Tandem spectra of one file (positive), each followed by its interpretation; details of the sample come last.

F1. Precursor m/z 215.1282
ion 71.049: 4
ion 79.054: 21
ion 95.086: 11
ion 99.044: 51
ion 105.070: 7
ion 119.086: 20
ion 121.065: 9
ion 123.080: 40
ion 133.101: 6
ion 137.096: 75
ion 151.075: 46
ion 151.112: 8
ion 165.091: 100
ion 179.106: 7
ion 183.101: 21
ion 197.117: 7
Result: Composition C11H19O4+; not identified further. Confidence 1.00. tR 302 s.

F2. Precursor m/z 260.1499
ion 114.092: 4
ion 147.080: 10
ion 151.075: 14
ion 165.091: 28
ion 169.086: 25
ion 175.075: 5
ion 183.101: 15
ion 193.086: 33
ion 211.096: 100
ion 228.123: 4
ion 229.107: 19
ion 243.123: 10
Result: Peaks explained: 211.096 C11H15O4+, 193.086 C11H13O3+, 165.091 C10H13O2+. Composition C12H22NO5+; not identified further. Confidence 1.00. tR 277 s.

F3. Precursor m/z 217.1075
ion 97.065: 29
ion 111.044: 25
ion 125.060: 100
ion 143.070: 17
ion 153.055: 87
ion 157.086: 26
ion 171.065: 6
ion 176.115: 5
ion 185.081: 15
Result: Likely formula C10H16O5 ([M+H]+, ion C10H17O5+). Confidence 0.99. tR 290 s.
Chance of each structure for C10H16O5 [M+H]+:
dimethyl 4-oxooctanedioate, COC(=O)CCCC(=O)CCC(=O)OC 0.06
dimethyl 3-acetylhexanedioate, COC(=O)CCC(CC(=O)OC)C(C)=O 0.04
none of these 0.90

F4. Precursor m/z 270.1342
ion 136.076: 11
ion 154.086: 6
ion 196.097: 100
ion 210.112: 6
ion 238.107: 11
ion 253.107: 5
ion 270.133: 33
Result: Composition C13H20NO5+; not identified further. Confidence 1.00. tR 283 s.

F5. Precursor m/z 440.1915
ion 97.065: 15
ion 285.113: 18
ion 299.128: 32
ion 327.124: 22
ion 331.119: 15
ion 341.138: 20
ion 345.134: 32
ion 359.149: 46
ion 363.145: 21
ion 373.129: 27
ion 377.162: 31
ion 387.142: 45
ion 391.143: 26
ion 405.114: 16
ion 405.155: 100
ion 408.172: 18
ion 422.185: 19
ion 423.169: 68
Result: Fragments: 405.155 C21H25O8+, 373.129 C20H21O7+, 359.149 C20H23O6+, 345.134 C19H21O6+, 327.124 C19H19O5+, 299.128 C18H19O4+. Likely formula C21H26O9 ([M+NH4]+, ion C21H30NO9+). Confidence 0.92. tR 275 s.

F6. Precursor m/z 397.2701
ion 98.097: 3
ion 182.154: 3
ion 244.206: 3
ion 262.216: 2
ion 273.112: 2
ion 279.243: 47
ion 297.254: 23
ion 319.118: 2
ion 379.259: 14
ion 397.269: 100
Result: Peaks explained: 379.259 C21H35N2O4+, 297.254 C17H33N2O2+, 279.243 C17H31N2O+. Tentative composition C21H37N2O5+. Confidence 0.57. tR 306 s.

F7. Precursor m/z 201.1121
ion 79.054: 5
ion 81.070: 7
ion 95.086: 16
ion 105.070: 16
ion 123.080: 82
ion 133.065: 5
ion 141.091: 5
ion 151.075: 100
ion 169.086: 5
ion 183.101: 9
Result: Composition C10H17O4+; not identified further. Confidence 1.00. tR 308 s.

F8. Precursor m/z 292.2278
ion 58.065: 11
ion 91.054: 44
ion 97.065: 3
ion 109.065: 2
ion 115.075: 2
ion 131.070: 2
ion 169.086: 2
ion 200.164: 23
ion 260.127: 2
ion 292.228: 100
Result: Fragment formulas: 200.164 C11H22NO2+, 91.054 C7H7+. Likely formula C18H30NO2 ([M]+, ion C18H30NO2+). Confidence 0.93. tR 307 s.
Chance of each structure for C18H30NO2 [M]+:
C[N+](C)(CCCCCCCCC(=O)O)Cc1ccccc1 (in silico) 0.10
none of these 0.90

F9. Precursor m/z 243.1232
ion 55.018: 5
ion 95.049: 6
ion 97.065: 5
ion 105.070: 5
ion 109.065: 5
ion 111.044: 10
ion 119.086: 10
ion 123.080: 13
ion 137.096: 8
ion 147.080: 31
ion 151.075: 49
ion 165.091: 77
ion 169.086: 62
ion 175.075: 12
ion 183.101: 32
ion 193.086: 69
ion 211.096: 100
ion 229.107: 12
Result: Main product ions: 211.096 C11H15O4+, 193.086 C11H13O3+, 169.086 C9H13O3+, 165.091 C10H13O2+. Likely formula C12H18O5 ([M+H]+, ion C12H19O5+). Confidence 0.98. tR 278 s.

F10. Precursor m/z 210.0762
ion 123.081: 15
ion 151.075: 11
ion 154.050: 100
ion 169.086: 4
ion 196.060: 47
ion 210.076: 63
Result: Composition C10H12NO4+; not identified further. Confidence 1.00. tR 309 s.

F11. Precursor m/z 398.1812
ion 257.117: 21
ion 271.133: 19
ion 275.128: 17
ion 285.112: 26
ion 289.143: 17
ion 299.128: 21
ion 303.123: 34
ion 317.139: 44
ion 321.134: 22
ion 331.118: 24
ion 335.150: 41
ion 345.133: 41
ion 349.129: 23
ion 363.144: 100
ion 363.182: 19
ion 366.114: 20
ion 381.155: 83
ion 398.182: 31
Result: Likely formula C19H24O8 ([M+NH4]+, ion C19H28NO8+). Confidence 0.97. tR 278 s.

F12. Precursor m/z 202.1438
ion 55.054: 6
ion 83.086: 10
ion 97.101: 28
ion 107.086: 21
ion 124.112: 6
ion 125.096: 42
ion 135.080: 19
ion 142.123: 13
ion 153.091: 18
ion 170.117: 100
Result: Composition C10H20NO3+; not identified further. Likely class: Fatty Acyls. Confidence 1.00. tR 302 s.

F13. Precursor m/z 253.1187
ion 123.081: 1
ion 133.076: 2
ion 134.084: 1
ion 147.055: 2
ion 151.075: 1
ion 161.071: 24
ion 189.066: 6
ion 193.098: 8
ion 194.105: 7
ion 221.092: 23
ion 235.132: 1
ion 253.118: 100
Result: Fragments: 221.092 C11H13N2O3+, 161.071 C9H9N2O+. Likely formula C12H16N2O4 ([M+H]+, ion C12H17N2O4+). Confidence 0.99. tR 303 s.
Chance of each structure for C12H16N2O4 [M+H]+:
methyl 3-[5-(3-methoxy-3-oxopropyl)pyrazin-2-yl]propanoate, COC(=O)CCc1cnc(CCC(=O)OC)cn1 0.11
none of these 0.89

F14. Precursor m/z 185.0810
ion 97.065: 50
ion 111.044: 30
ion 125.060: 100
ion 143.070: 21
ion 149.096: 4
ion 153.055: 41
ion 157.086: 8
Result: Composition C9H13O4+; not identified further. Confidence 1.00. tR 290 s.

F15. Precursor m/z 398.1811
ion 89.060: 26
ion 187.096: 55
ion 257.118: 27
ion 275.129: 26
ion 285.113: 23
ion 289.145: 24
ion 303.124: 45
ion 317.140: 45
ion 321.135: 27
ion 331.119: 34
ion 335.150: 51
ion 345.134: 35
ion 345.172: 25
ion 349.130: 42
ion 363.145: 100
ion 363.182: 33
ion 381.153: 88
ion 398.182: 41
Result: Likely formula C19H24O8 ([M+NH4]+, ion C19H28NO8+). Confidence 0.95. tR 302 s.

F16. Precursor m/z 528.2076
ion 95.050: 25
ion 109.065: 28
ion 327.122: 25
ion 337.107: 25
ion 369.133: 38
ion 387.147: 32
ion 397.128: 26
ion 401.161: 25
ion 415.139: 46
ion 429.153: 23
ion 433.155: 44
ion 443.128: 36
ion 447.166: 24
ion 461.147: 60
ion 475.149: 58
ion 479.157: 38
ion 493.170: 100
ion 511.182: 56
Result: Fragments: 511.182 C24H31O12+, 493.170 C24H29O11+, 415.139 C22H23O8+, 369.133 C21H21O6+. Composition C24H34NO12+; not identified further. Confidence 1.00. tR 279 s.

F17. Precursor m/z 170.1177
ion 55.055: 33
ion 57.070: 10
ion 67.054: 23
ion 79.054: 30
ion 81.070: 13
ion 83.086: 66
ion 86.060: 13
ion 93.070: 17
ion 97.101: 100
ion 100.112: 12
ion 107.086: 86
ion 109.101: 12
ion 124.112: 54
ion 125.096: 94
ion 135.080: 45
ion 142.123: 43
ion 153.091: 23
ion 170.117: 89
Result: Assigned ions: 135.080 C9H11O+, 125.096 C8H13O+, 124.112 C8H14N+, 107.086 C8H11+, 97.101 C7H13+, 83.086 C6H11+. Composition C9H16NO2+; not identified further. May be an in-source fragment. Confidence 1.00. tR 299 s.

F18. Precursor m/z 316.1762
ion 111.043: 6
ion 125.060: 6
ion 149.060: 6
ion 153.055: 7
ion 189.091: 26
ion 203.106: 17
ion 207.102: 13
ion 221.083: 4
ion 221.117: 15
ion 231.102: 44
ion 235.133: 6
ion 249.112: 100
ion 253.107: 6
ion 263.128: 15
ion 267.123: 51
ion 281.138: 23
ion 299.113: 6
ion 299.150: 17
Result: Peaks explained: 267.123 C14H19O5+, 249.112 C14H17O4+. Likely formula C15H22O6 ([M+NH4]+, ion C15H26NO6+). Confidence 1.00. tR 304 s.

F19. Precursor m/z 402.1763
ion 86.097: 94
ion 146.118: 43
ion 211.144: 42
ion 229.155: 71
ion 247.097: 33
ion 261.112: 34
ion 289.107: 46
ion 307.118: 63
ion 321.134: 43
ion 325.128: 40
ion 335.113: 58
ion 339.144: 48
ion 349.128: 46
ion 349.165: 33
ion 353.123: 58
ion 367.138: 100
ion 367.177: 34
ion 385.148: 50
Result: Composition C18H28NO9+; not identified further. Confidence 0.99. tR 290 s.

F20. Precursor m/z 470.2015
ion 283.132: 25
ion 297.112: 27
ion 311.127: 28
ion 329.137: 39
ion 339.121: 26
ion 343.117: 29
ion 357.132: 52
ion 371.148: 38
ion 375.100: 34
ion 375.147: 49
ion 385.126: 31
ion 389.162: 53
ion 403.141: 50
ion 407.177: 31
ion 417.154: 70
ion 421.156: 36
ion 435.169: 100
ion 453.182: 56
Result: No confident match or formula. tR 281 s.

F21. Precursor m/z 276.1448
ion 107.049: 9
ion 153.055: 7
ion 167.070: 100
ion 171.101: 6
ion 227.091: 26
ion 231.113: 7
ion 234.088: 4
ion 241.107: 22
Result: Assigned ions: 241.107 C12H17O5+, 227.091 C11H15O5+, 167.070 C9H11O3+, 107.049 C7H7O+. Likely formula C12H18O6 ([M+NH4]+, ion C12H22NO6+). Confidence 0.99. tR 282 s.

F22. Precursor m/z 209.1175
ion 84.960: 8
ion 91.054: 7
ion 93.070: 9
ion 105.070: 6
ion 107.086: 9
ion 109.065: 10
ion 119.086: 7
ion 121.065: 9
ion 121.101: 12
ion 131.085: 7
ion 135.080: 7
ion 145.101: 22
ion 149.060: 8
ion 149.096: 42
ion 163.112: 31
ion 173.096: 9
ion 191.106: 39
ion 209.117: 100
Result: Main product ions: 191.106 C12H15O2+, 163.112 C11H15O+, 149.096 C10H13O+. Composition C12H17O3+; not identified further. Confidence 1.00. tR 287 s.

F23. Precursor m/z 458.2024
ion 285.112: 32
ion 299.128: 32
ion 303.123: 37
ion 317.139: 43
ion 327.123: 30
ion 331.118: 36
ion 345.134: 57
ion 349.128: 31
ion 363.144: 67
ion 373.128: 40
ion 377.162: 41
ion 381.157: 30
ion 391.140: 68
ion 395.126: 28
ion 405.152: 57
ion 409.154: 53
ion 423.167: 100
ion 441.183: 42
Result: Composition C21H32NO10+; not identified further. Confidence 0.99. tR 299 s.

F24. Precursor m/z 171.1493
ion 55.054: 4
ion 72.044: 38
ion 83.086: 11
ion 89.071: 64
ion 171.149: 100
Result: Fragments: 89.071 C3H9N2O+, 83.086 C6H11+, 72.044 C3H6NO+, 55.054 C4H7+. Likely formula C9H18N2O ([M+H]+, ion C9H19N2O+). Confidence 0.90. tR 305 s.
Chance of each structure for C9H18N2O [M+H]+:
3-Cyclohexyl-1,1-dimethylurea, CN(C)C(=O)NC1CCCCC1 0.28
none of these 0.72

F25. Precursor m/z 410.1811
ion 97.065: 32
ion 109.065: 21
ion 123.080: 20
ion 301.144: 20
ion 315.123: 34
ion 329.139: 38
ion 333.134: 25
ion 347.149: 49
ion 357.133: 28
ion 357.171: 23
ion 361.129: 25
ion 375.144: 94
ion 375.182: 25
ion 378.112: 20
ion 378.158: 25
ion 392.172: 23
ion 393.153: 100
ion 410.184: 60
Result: No confident match or formula. tR 294 s.

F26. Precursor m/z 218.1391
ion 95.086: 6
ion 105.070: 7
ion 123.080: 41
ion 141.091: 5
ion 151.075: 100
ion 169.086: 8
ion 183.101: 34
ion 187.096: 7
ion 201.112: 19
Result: Composition C10H20NO4+; not identified further. Confidence 1.00. tR 308 s.

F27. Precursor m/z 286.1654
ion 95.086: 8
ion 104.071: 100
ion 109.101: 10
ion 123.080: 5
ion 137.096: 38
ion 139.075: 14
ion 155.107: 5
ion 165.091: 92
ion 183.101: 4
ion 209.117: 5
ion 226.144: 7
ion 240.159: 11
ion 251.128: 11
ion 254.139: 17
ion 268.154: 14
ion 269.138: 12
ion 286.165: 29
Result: Assigned ions: 269.138 C14H21O5+, 268.154 C14H22NO4+, 254.139 C13H20NO4+, 165.091 C10H13O2+, 139.075 C8H11O2+, 104.071 C4H10NO2+. Composition C14H24NO5+; not identified further. Confidence 0.99. tR 306 s.

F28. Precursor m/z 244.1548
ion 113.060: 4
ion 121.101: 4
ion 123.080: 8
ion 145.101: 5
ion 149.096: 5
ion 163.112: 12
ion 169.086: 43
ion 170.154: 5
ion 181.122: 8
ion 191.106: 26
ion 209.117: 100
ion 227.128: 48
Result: Composition C12H22NO4+; not identified further. Confidence 1.00. tR 286 s.

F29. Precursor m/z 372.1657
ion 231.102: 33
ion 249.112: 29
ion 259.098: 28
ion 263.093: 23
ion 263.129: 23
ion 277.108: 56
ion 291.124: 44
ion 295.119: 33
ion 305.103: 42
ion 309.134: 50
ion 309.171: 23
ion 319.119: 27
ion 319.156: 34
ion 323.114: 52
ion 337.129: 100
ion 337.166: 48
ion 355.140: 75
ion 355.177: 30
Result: Peaks explained: 355.140 C17H23O8+, 337.129 C17H21O7+, 309.134 C16H21O6+, 259.098 C15H15O4+, 249.112 C14H17O4+, 231.102 C14H15O3+. Composition C17H26NO8+; not identified further. Confidence 1.00. tR 298 s.

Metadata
Listed for the study as a whole: environmental samples, Synechococcus
Acquired on: Q Exactive
Study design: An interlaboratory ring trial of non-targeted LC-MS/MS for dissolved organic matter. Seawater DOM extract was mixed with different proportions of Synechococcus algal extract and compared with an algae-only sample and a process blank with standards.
Method: positive mode, Q Exactive, MS2 DDA
Material: marine DOM extract only
Data set: DOM LCMS Interlab Ring Trial - Lab 2
